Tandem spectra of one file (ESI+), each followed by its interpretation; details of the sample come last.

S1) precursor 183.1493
183.1492 (9, C10H19N2O+ precursor), 155.1543 (5, C9H19N2+), 138.1279 (1), 123.1168 (1), 118.9676 (1), 114.0745 (3), 113.9637 (1), 113.0709 (100, C5H9N2O+), 96.0444 (17, C5H6NO+), 86.0965 (13, C5H12N+), 71.0858 (6, C5H11+), 70.0654 (6, C4H8N+)
Interpretation: Composition C10H19N2O+; not identified further. RT = 4.0 min

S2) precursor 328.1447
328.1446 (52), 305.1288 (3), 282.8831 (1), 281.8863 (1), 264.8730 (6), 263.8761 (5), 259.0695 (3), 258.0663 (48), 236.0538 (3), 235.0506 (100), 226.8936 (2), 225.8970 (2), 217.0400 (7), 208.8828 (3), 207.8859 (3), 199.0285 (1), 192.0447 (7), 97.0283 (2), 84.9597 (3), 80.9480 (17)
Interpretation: Not annotated. RT = 4.0 min

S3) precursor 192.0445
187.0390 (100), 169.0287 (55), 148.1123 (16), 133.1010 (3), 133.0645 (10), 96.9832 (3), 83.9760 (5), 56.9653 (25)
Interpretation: Unknown. RT = 4.1 min

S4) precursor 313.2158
313.2156 (100, C21H29O2+ precursor), 296.2081 (4), 295.2052 (30, C21H27O+), 271.2048 (19, C19H27O+), 266.9109 (15), 253.1953 (21, C19H25+), 251.1785 (7, C19H23+), 248.8997 (22), 225.1630 (5, C17H21+), 210.9240 (4), 199.1484 (6, C15H19+), 197.1320 (7, C15H17+), 195.1171 (5, C15H15+), 192.9107 (7), 185.1338 (5), 174.9005 (7), 173.1327 (5, C13H17+), 161.1327 (5, C12H17+), 159.1168 (8, C12H15+), 157.1010 (7, C12H13+), 147.1178 (5, C11H15+), 145.1013 (5, C11H13+), 131.0855 (5, C10H11+), 95.0854 (8, C7H11+), 93.0697 (5, C7H9+), 85.0648 (17, C5H9O+), 84.9597 (8), 81.0698 (4, C6H9+)
Interpretation: Composition C21H29O2+; not identified further. RT = 4.1 min.
Structure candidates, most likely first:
  CC12CCC(O)CC1=CCC1C2CCC2(C)C1CC1CC(=O)OC12 as [M+H-H2O]+, p=0.05
  C=C=CC12CCC(=O)CC1CCC1C3CCC(=O)C3(C)CCC12 as [M+H]+, p=0.05
  something else, p=0.90

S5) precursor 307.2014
307.2008 (5, C17H27N2O3+ precursor), 289.1918 (2), 247.1807 (16, C15H23N2O+), 183.1207 (6), 182.1176 (100, C10H16NO2+), 165.1097 (1), 164.1071 (12, C10H14NO+), 126.0914 (8, C7H12NO+), 123.0996 (1), 122.0964 (35, C8H12N+), 83.0857 (3), 55.0547 (3)
Interpretation: Best ion formula, uncertain: C17H27N2O3+. RT = 4.1 min

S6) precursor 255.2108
255.2104 (100, C19H27+ precursor), 173.1326 (10, C13H17+), 159.1169 (11, C12H15+), 156.0466 (4), 145.1015 (7, C11H13+), 136.9396 (4), 107.0861 (7, C8H11+), 105.0697 (5, C8H9+)
Interpretation: Composition C19H27+; not identified further. RT = 4.2 min

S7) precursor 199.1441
199.1437 (1, C10H19N2O2+ precursor), 156.1384 (10, C9H18NO+), 154.1226 (1), 140.1151 (6), 139.1118 (100, C9H15O+), 138.1278 (6, C9H16N+), 111.1168 (13, C8H15+), 87.0190 (4, C2H3N2O2+), 86.0965 (3), 71.0858 (1), 70.0735 (2), 69.0702 (80, C5H9+), 61.0401 (1), 57.0704 (2), 55.0547 (8, C4H7+)
Interpretation: Composition C10H19N2O2+; not identified further. RT = 4.2 min

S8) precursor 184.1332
156.1384 (6, C9H18NO+), 139.1120 (2), 121.1011 (1), 115.0392 (1), 114.0911 (1), 114.0549 (8, C5H8NO2+), 111.1169 (14, C8H15+), 100.1121 (2), 100.0757 (1), 97.1012 (4), 97.0284 (6, C5H5O2+), 87.0997 (1), 87.0805 (9, C5H11O+), 87.0442 (2), 86.0965 (50, C5H12N+), 86.0602 (1), 83.0856 (2), 73.0651 (3), 72.0811 (7, C4H10N+), 71.0858 (14, C5H11+), 71.0495 (2), 70.0735 (2), 69.0702 (100, C5H9+), 69.0337 (1), 59.0496 (1), 58.0657 (1), 57.0704 (14, C4H9+), 55.0547 (8, C4H7+)
Interpretation: Composition C10H18NO2+; not identified further. RT = 4.2 min

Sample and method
Source: Rattus
Mass spectrometer: Q Exactive
Preparation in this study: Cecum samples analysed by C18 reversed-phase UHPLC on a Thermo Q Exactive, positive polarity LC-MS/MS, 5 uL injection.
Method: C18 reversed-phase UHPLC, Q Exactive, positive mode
Material: cecum
Dataset: SEED - Rat Cecum
